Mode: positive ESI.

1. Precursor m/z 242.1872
(84.0804,18%) [C5H10N+] (86.0958,31%) [C5H12N+] (96.0814,6%) [C6H10N+] (112.0776,8%) (113.1069,10%) [C6H13N2+] (129.1026,8%) [C6H13N2O+]
(141.1015,17%) [C7H13N2O+] (152.1432,5%) [C10H18N+ loss of C2H6N2O2] (175.1209,7%) (185.1166,5%) (197.1645,7%) [C11H21N2O+ loss of CH3NO] (225.1607,57%) [C12H21N2O2+ loss of NH3]
(226.1644,13%) (242.1877,100%) [C12H24N3O2+ precursor]
Result: C12H24N3O2+; most likely C12H23N3O2 as [M+H]+. No structure assigned. Observed at 1.1 min.
Candidates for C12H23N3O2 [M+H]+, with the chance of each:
  3-(4-aminobutyl)-6-(2-methylpropyl)piperazine-2,5-dione, CC(C)CC1NC(=O)C(CCCCN)NC1=O, p=0.40
  3-(4-aminobutyl)-6-[(2S)-butan-2-yl]piperazine-2,5-dione, CCC(C)C1NC(=O)C(CCCCN)NC1=O (in silico), p=0.10
  other, p=0.50

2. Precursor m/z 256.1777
(84.0809,4%) [C5H10N+] (86.0958,6%) [C5H12N+] (98.0601,9%) [C5H8NO+] (110.0721,3%) [C5H8N3+] (112.0878,2%) [C5H10N3+] (124.1129,4%) [C8H14N+]
(127.0878,5%) [C6H11N2O+] (152.1097,7%) (169.1335,18%) [C9H17N2O+ loss of C2H5N3O] (170.1371,3%) (197.1297,37%) [C10H17N2O2+ loss of CH5N3] (198.1324,5%)
(239.1522,4%) [C11H19N4O2+ loss of NH3] (256.1784,100%) [C11H22N5O2+ precursor]
Result: C11H22N5O2+; most likely C11H21N5O2 as [M+H]+. No structure assigned. Observed at 0.8 min.
Candidates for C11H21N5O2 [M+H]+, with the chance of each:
  CC(C)C1NC(=O)C(CCCNC(=N)N)NC1=O (in silico), p=0.18
  other, p=0.82

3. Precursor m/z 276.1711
(84.0450,3%) [C4H6NO+] (84.0807,15%) [C5H10N+] (86.0964,5%) [C5H12N+] (91.0533,12%) (120.0810,20%) [C8H10N+] (129.1029,7%) [C6H13N2O+]
(130.0639,6%) (175.0872,11%) [C10H11N2O+] (186.1277,5%) [C13H16N+ loss of C2H6N2O2] (203.0807,3%) [C11H11N2O2+ loss of C4H11N] (231.1489,7%) [C14H19N2O+ loss of CH3NO] (259.1463,64%) [C15H19N2O2+ loss of NH3]
(260.1465,11%) (276.1723,100%) [C15H22N3O2+ precursor]
Result: Composition C15H22N3O2+; not identified further. Observed at 1.2 min.
Candidates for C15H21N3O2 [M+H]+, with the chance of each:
  3-(4-aminobutyl)-6-benzylpiperazine-2,5-dione, NCCCCC1NC(=O)C(Cc2ccccc2)NC1=O, p=0.41
  other, p=0.59

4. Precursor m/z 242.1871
(84.0808,16%) [C5H10N+] (85.0409,7%) (86.0963,23%) [C5H12N+] (112.0762,8%) [C6H10NO+] (120.0807,6%) [C8H10N+] (129.1021,11%) [C6H13N2O+]
(141.1022,20%) [C7H13N2O+] (152.1473,6%) (156.0763,8%) [C6H10N3O2+ loss of C6H14] (185.1173,11%) (197.1647,12%) [C11H21N2O+ loss of CH3NO] (225.1599,62%) [C12H21N2O2+ loss of NH3]
(226.1628,9%) (242.1872,100%) [C12H24N3O2+ precursor]
Result: C12H24N3O2+; most likely C12H23N3O2 as [M+H]+. No structure assigned. Observed at 1.1 min.
Candidates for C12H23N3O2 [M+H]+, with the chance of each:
  3-(4-aminobutyl)-6-(2-methylpropyl)piperazine-2,5-dione, CC(C)CC1NC(=O)C(CCCCN)NC1=O, p=0.11
  3-(4-aminobutyl)-6-[(2S)-butan-2-yl]piperazine-2,5-dione, CCC(C)C1NC(=O)C(CCCCN)NC1=O (in silico), p=0.03
  other, p=0.86

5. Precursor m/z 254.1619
(86.0960,3%) [C5H12N+] (98.0603,7%) [C5H8NO+] (122.0970,3%) [C8H12N+] (125.0712,14%) [C6H9N2O+] (137.0457,4%) [C5H5N4O+] (166.1324,2%)
(167.1181,19%) [C9H15N2O+ loss of C2H5N3O] (168.1219,2%) (194.1289,10%) [C10H16N3O+ loss of CH4N2O] (195.1130,66%) [C10H15N2O2+ loss of CH5N3] (196.1159,7%) (197.1262,2%)
(237.1350,3%) [C11H17N4O2+ loss of NH3] (254.1622,100%) [C11H20N5O2+ precursor]
Result: Composition C11H20N5O2+; not identified further. Class: Carboxylic acids and derivatives. Observed at 0.6 min.

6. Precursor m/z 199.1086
(84.0817,14%) [C5H10N+] (86.0972,19%) [C5H12N+] (100.1131,11%) [C6H14N+ loss of C3HNO3] (110.0708,9%) (125.0760,7%) (129.1040,7%)
(136.0612,7%) (139.0933,5%) (153.1025,56%) [C8H13N2O+ loss of CH2O2] (163.0883,11%) (178.1035,6%) (180.0982,6%)
(181.0984,27%) [C9H13N2O2+ loss of H2O] (199.1084,100%) [C9H15N2O3+ precursor]
Result: Composition C9H15N2O3+; not identified further. Observed at 0.6 min.

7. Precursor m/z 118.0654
(75.0272,1%) (76.0256,1%) (77.0216,1%) (91.0540,9%) [C7H7+ loss of HCN] (92.0562,1%) (115.0287,1%)
(118.0652,100%) [C8H8N+ precursor]
Result: Composition C8H8N+; not identified further. Observed at 1.2 min.

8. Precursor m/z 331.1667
(84.0813,3%) (86.0972,10%) [C5H12N+] (103.0552,3%) (110.0702,4%) (120.0809,100%) [C8H10N+] (121.0821,3%)
(129.1027,5%) [C6H13N2O+] (131.0480,3%) (149.0590,3%) (166.0863,91%) [C9H12NO2+] (167.0874,6%) (215.1380,3%)
(272.1696,3%) (311.1350,5%)
Result: Composition C18H23N2O4+; not identified further. Class: Carboxylic acids and derivatives. Observed at 0.7 min.

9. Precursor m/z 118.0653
(85.9377,1%) (91.0547,10%) [C7H7+ loss of HCN] (92.0569,1%) (101.0552,1%) (103.0136,1%) (115.9660,1%)
(118.0654,100%) [C8H8N+ precursor]
Result: Composition C8H8N+; not identified further. Observed at 1.2 min.

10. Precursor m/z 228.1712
(84.0814,29%) [C5H10N+] (86.0965,36%) [C5H12N+] (99.0934,7%) (110.0709,5%) [C5H8N3+] (120.0807,6%) [C8H10N+] (127.0863,22%) [C6H11N2O+]
(129.1024,5%) [C6H13N2O+ loss of C5H9NO] (138.1284,8%) [C9H16N+ loss of C2H6N2O2] (183.1502,13%) [C10H19N2O+ loss of CH3NO] (211.1446,57%) [C11H19N2O2+ loss of NH3] (212.1446,6%) (217.1180,5%)
(226.1524,6%) (228.1725,100%) [C11H22N3O2+ precursor]
Result: C11H22N3O2+; most likely C11H21N3O2 as [M+H]+. No structure assigned. Observed at 0.6 min.
Candidates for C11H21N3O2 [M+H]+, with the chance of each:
  CC(C)CC1NC(=O)C(CCCN)NC1=O (in silico), p=0.06
  3-(4-aminobutyl)-6-propan-2-ylpiperazine-2,5-dione, CC(C)C1NC(=O)C(CCCCN)NC1=O (in silico), p=0.04
  other, p=0.90

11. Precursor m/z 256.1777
(84.0819,5%) [C5H10N+] (86.0979,3%) (98.0611,7%) [C5H8NO+] (110.0707,2%) [C5H8N3+] (124.1118,3%) [C8H14N+] (127.0868,2%) [C6H11N2O+]
(129.1023,3%) [C6H13N2O+] (152.1076,3%) [C9H14NO+] (169.1335,14%) [C9H17N2O+ loss of C2H5N3O] (170.1333,3%) (197.1289,32%) [C10H17N2O2+ loss of CH5N3] (198.1336,3%)
(239.1508,6%) [C11H19N4O2+ loss of NH3] (256.1778,100%) [C11H22N5O2+ precursor]
Result: C11H22N5O2+; most likely C11H21N5O2 as [M+H]+. No structure assigned. Observed at 0.8 min.
Candidates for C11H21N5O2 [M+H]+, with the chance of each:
  CC(C)C1NC(=O)C(CCCNC(=N)N)NC1=O (in silico), p=0.11
  other, p=0.89

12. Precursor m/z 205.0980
(84.0808,16%) [C5H10N+] (86.0966,9%) (115.0535,10%) [C9H7+ loss of C2H6N2O2] (117.0567,10%) [C8H7N+•] (118.0641,26%) (120.0816,8%) [C8H10N+ loss of C3H3NO2]
(132.0811,14%) [C9H10N+ loss of C2H3NO2] (143.0751,11%) (144.0817,26%) [C10H10N+ loss of CH3NO2] (146.0609,24%) [C9H8NO+ loss of C2H5NO] (159.0887,11%) (170.0589,9%)
(188.0708,100%) [C11H10NO2+ loss of NH3] (189.0741,15%)
Result: C11H13N2O2+; most likely C11H12N2O2 as [M+H]+. No structure assigned. Observed at 1.0 min.
Candidates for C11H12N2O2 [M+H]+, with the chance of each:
  Tryptophan, NC(Cc1c[nH]c2ccccc12)C(=O)O, p=0.25
  other, p=0.75

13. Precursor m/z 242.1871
(81.0340,6%) [C5H5O+] (84.0425,6%) (84.0813,21%) [C5H10N+] (85.0390,7%) [C3H5N2O+] (86.0965,30%) [C5H12N+] (110.0234,5%) [C5H4NO2+]
(110.0730,10%) (114.1010,8%) (117.0559,9%) (120.0825,7%) (127.0500,100%) [C5H7N2O2+] (129.1008,19%)
(225.1608,21%) [C12H21N2O2+ loss of NH3] (242.1885,23%) [C12H24N3O2+ precursor]
Result: Composition C12H24N3O2+; not identified further. Observed at 0.9 min.

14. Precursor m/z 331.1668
(81.0345,3%) (84.0807,13%) [C5H10N+] (86.0954,7%) (103.0538,6%) [C8H7+] (110.0709,5%) (116.0727,3%)
(120.0810,100%) [C8H10N+] (121.0848,10%) (144.0787,3%) (166.0872,87%) [C9H12NO2+] (167.0895,10%) (175.1225,3%)
(272.1705,3%) (311.1347,4%)
Result: Composition C18H23N2O4+; not identified further. Class: Carboxylic acids and derivatives. Observed at 0.7 min.

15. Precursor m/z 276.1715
(84.0808,24%) [C5H10N+] (86.0973,9%) [C5H12N+] (91.0548,39%) [C7H7+] (113.0354,9%) [C4H5N2O2+] (120.0810,45%) [C8H10N+] (129.1017,15%) [C6H13N2O+]
(175.0879,16%) [C10H11N2O+] (186.1281,10%) [C13H16N+ loss of C2H6N2O2] (196.1114,8%) [C14H14N+ loss of CH8N2O2] (203.0815,9%) [C11H11N2O2+ loss of C4H11N] (231.1499,21%) [C14H19N2O+ loss of CH3NO] (259.1461,82%) [C15H19N2O2+ loss of NH3]
(260.1489,10%) (276.1724,100%) [C15H22N3O2+ precursor]
Result: Composition C15H22N3O2+; not identified further. Observed at 1.2 min.
Candidates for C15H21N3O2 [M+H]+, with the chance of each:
  3-(4-aminobutyl)-6-benzylpiperazine-2,5-dione, NCCCCC1NC(=O)C(Cc2ccccc2)NC1=O, p=0.41
  other, p=0.59

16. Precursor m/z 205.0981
(84.0808,7%) (118.0651,15%) [C8H8N+ loss of C3H5NO2] (130.0657,4%) [C9H8N+ loss of C2H5NO2] (132.0808,7%) [C9H10N+ loss of C2H3NO2] (142.0653,3%) [C10H8N+ loss of CH5NO2] (143.0753,7%)
(144.0814,7%) [C10H10N+ loss of CH3NO2] (146.0597,28%) [C9H8NO+ loss of C2H5NO] (159.0931,5%) (169.0887,5%) (170.0601,3%) [C11H8NO+ loss of H2O + NH3] (188.0710,100%) [C11H10NO2+ loss of NH3]
(189.0756,12%) (205.0979,8%) [C11H13N2O2+ precursor]
Result: Neutral formula C11H12N2O2 ([M+H]+); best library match Tryptophan, SMILES NC(Cc1c[nH]c2ccccc12)C(=O)O. The isomer O=C(O)CNCc1c[nH]c2ccccc12 fits about as well. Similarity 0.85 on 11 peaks. Observed at 1.0 min.

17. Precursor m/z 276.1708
(84.0811,60%) [C5H10N+] (86.0978,33%) (91.0540,70%) [C7H7+] (110.0739,14%) (112.0761,20%) [C6H10NO+] (115.0843,16%)
(120.0795,51%) (129.1018,17%) [C6H13N2O+] (136.0771,18%) (168.0858,14%) (175.0869,32%) [C10H11N2O+] (190.1289,15%)
(259.1458,87%) [C15H19N2O2+ loss of NH3] (276.1713,100%) [C15H22N3O2+ precursor]
Result: Composition C15H22N3O2+; not identified further. Observed at 1.1 min.
Candidates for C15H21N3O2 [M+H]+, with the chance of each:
  3-(4-aminobutyl)-6-benzylpiperazine-2,5-dione, NCCCCC1NC(=O)C(Cc2ccccc2)NC1=O, p=0.41
  other, p=0.59

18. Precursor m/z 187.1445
(84.0816,13%) [C5H10N+] (86.0966,100%) [C5H12N+] (109.0636,5%) (112.0779,6%) (120.0795,5%) (129.1030,19%) [C6H13N2O+ loss of C3H6O]
(130.0869,18%) [C6H12NO2+ loss of C3H7N] (132.0783,4%) (142.1228,10%) [C8H16NO+ loss of CH3NO] (147.1138,43%) [C6H15N2O2+ loss of C3H4] (154.1002,7%) (157.1085,3%)
(163.9408,3%) (181.9479,3%)
Result: Composition C9H19N2O2+; not identified further. Observed at 0.7 min.

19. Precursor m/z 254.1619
(84.0798,2%) (86.0954,2%) (98.0608,3%) [C5H8NO+] (122.0965,3%) [C8H12N+] (125.0710,10%) [C6H9N2O+] (137.0466,3%) [C5H5N4O+]
(154.0740,2%) (167.1179,18%) [C9H15N2O+ loss of C2H5N3O] (168.1227,2%) (194.1296,13%) [C10H16N3O+ loss of CH4N2O] (195.1135,55%) [C10H15N2O2+ loss of CH5N3] (196.1175,4%)
(237.1336,3%) [C11H17N4O2+ loss of NH3] (254.1618,100%) [C11H20N5O2+ precursor]
Result: Composition C11H20N5O2+; not identified further. Observed at 0.6 min.

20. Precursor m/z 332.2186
(84.0809,36%) [C5H10N+] (86.0974,100%) [C5H12N+] (110.0724,20%) (129.1038,27%) (130.0649,24%) [C9H8N+] (144.0805,20%) [C10H10N+]
(146.0595,34%) [C9H8NO+] (147.0631,18%) (185.1640,72%) (188.0714,35%) (199.1817,65%) [C11H23N2O+] (213.1615,61%) [C11H21N2O2+]
(219.1322,21%) (330.2023,20%)
Result: C15H30N3O5+; most likely C15H29N3O5 as [M+H]+. No structure assigned. Observed at 1.3 min.

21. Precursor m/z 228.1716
(84.0808,25%) [C5H10N+] (86.0963,30%) [C5H12N+] (99.0914,12%) [C5H11N2+] (110.0709,8%) [C5H8N3+] (112.0758,8%) [C6H10NO+] (113.0781,4%)
(120.0819,14%) [C8H10N+] (127.0877,10%) [C6H11N2O+] (129.1006,20%) (138.1279,4%) [C9H16N+ loss of C2H6N2O2] (156.0844,6%) (183.1498,12%) [C10H19N2O+ loss of CH3NO]
(211.1451,61%) [C11H19N2O2+ loss of NH3] (228.1716,100%) [C11H22N3O2+ precursor]
Result: C11H22N3O2+; most likely C11H21N3O2 as [M+H]+. No structure assigned. Observed at 0.6 min.
Candidates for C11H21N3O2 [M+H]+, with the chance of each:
  CC(C)CC1NC(=O)C(CCCN)NC1=O (in silico), p=0.06
  3-(4-aminobutyl)-6-propan-2-ylpiperazine-2,5-dione, CC(C)C1NC(=O)C(CCCCN)NC1=O (in silico), p=0.04
  other, p=0.90

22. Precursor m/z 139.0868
(79.0555,1%) (80.0488,1%) (96.0632,2%) (108.0688,8%) [C6H8N2+•] (109.0763,24%) [C6H9N2+ loss of CH2O] (110.0834,3%)
(116.0304,1%) (116.9686,1%) (121.0764,35%) [C7H9N2+ loss of H2O] (122.0766,2%) (126.9596,1%) (128.0550,1%)
(131.0836,1%) (139.0873,100%) [C7H11N2O+ precursor]
Result: C7H11N2O+; most likely C7H10N2O as [M+H]+. No structure assigned. Observed at 1.0 min.
Candidates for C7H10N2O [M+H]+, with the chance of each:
  2-(3-methylpyrazin-2-yl)ethanol, Cc1nccnc1CCO, p=0.30
  2-(6-methylpyrazin-2-yl)ethanol, Cc1cncc(CCO)n1, p=0.21
  2-(5-methylpyrazin-2-yl)ethanol, Cc1cnc(CCO)cn1, p=0.05
  3-(2-methyl-1H-imidazol-5-yl)prop-2-en-1-ol, Cc1ncc(C=CCO)[nH]1, p=0.03
  other, p=0.41

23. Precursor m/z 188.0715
(84.0804,10%) (86.0975,33%) (118.0647,24%) [C8H8N+ loss of C3H2O2] (119.0703,7%) (120.0810,6%) (129.1033,13%)
(130.0879,7%) (142.0653,10%) [C10H8N+ loss of CH2O2] (143.0732,27%) [C10H9N+•] (144.0805,33%) [C10H10N+ loss of CO2] (145.0846,8%) (146.0595,55%) [C9H8NO+ loss of C2H2O]
(147.0616,15%) (188.0719,100%) [C11H10NO2+ precursor]
Result: Composition C11H10NO2+; not identified further. Observed at 1.0 min.

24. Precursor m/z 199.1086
(84.0803,10%) [C5H10N+] (86.0977,17%) (100.1120,9%) [C6H14N+ loss of C3HNO3] (107.0571,6%) (110.0740,6%) (123.0828,5%)
(125.0711,12%) [C6H9N2O+ loss of C3H6O2] (129.1030,6%) [C6H13N2O+ loss of C3H2O2] (136.0732,4%) (153.1017,39%) [C8H13N2O+ loss of CH2O2] (180.1001,7%) (181.0981,14%) [C9H13N2O2+ loss of H2O]
(182.1039,5%) (199.1094,100%) [C9H15N2O3+ precursor]
Result: Composition C9H15N2O3+; not identified further. Observed at 0.6 min.

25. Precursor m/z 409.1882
(118.0656,23%) [C8H8N+] (130.0658,3%) (132.0807,5%) [C9H10N+] (142.0642,3%) (143.0724,5%) (144.0802,13%) [C10H10N+]
(146.0603,41%) [C9H8NO+] (147.0641,4%) (159.0917,7%) [C10H11N2+] (170.0608,5%) [C11H8NO+] (188.0715,100%) [C11H10NO2+] (189.0741,13%)
(205.0976,62%) [C11H13N2O2+] (206.1012,6%)
Result: Composition C22H25N4O4+; not identified further. Observed at 1.2 min.

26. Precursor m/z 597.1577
(97.0283,25%) [C5H5O2+] (119.0359,5%) [C5H3N4+] (136.0616,100%) (188.0689,14%) (189.0754,6%) (205.1009,6%)
(250.0912,5%) (268.1059,36%) (269.0982,4%) (330.0616,13%) (348.0735,4%) (462.1029,38%)
(463.1047,8%) (597.1568,9%) [C20H26N10O10P+ precursor]
Result: C20H26N10O10P+; most likely C20H25N10O10P as [M+H]+. No structure assigned. Class: Purine nucleotides. Observed at 1.3 min.
Candidates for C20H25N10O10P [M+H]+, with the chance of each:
  Nc1ncnc2c1ncn2C1OC(COP(=O)(O)OC2C(CO)OC(n3cnc4c(N)ncnc43)C2O)C(O)C1O, p=0.46
  Nc1ncnc2c1ncn2C1OC(COP(=O)(O)OC2C(O)C(CO)OC2n2cnc3c(N)ncnc32)C(O)C1O, p=0.18
  Nc1ncnc2c1ncn2C1OC(COP(=O)(O)OCC2OC(n3cnc4c(N)ncnc43)C(O)C2O)C(O)C1O, p=0.03
  Nc1ncnc2c1ncn2C1OC(CO)C(OP(=O)(O)OC2C(CO)OC(n3cnc4c(N)ncnc43)C2O)C1O, p=0.03
  other, p=0.30

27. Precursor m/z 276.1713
(84.0801,29%) [C5H10N+] (86.0963,15%) [C5H12N+] (91.0537,17%) [C7H7+] (110.0718,9%) [C5H8N3+] (112.0752,9%) [C6H10NO+] (120.0816,45%) [C8H10N+]
(129.1018,16%) [C6H13N2O+] (175.0875,13%) [C10H11N2O+] (175.1195,7%) (186.1272,9%) [C13H16N+ loss of C2H6N2O2] (231.1496,9%) [C14H19N2O+ loss of CH3NO] (259.1441,99%) [C15H19N2O2+ loss of NH3]
(260.1493,15%) (276.1725,100%) [C15H22N3O2+ precursor]
Result: Composition C15H22N3O2+; not identified further. Observed at 1.2 min.
Candidates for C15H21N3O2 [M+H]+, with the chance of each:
  3-(4-aminobutyl)-6-benzylpiperazine-2,5-dione, NCCCCC1NC(=O)C(Cc2ccccc2)NC1=O, p=0.41
  other, p=0.59

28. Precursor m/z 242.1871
(84.0809,18%) [C5H10N+] (85.0390,12%) [C3H5N2O+] (86.0965,29%) [C5H12N+] (112.0747,9%) (113.1085,9%) [C6H13N2+] (129.1031,8%) [C6H13N2O+]
(141.1030,20%) [C7H13N2O+] (152.1435,8%) [C10H18N+ loss of C2H6N2O2] (175.1187,6%) (185.1171,9%) (197.1645,16%) [C11H21N2O+ loss of CH3NO] (225.1604,74%) [C12H21N2O2+ loss of NH3]
(226.1623,6%) (242.1858,100%) [C12H24N3O2+ precursor]
Result: C12H24N3O2+; most likely C12H23N3O2 as [M+H]+. No structure assigned. Observed at 1.1 min.
Candidates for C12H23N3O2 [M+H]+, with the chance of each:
  3-(4-aminobutyl)-6-(2-methylpropyl)piperazine-2,5-dione, CC(C)CC1NC(=O)C(CCCCN)NC1=O, p=0.40
  3-(4-aminobutyl)-6-[(2S)-butan-2-yl]piperazine-2,5-dione, CCC(C)C1NC(=O)C(CCCCN)NC1=O (in silico), p=0.10
  other, p=0.50

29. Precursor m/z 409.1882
(118.0644,15%) [C8H8N+] (130.0646,5%) [C9H8N+] (132.0816,6%) [C9H10N+] (142.0658,4%) [C10H8N+] (143.0748,6%) (144.0817,12%) [C10H10N+]
(146.0608,39%) [C9H8NO+] (147.0630,4%) (159.0920,5%) [C10H11N2+] (170.0595,4%) [C11H8NO+] (188.0714,100%) [C11H10NO2+] (189.0750,12%)
(205.0988,54%) [C11H13N2O2+] (206.1028,5%)
Result: Composition C22H25N4O4+; not identified further. Observed at 1.1 min.

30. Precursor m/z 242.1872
(84.0810,41%) [C5H10N+] (86.0965,37%) [C5H12N+] (110.0724,10%) [C5H8N3+] (113.1076,12%) [C6H13N2+] (120.0802,17%) [C8H10N+] (127.0507,100%) [C5H7N2O2+]
(129.1019,15%) [C6H13N2O+] (130.0677,9%) (136.0738,9%) (141.1035,22%) [C7H13N2O+] (152.1426,8%) (175.1188,10%)
(225.1597,31%) [C12H21N2O2+ loss of NH3] (242.1874,31%) [C12H24N3O2+ precursor]
Result: Composition C12H24N3O2+; not identified further. Observed at 0.9 min.

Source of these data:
Sample origin: Eggerthella lenta
Instrument: maXis
Preparation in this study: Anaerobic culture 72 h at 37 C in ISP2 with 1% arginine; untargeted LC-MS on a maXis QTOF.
Sample: setting: anaerobic, 37 C; method: maXis; time: 72 h; strain: MR1n12; medium: ISP2 with 1% arginine
Study: UCSF E lenta cultures of 30 isolates
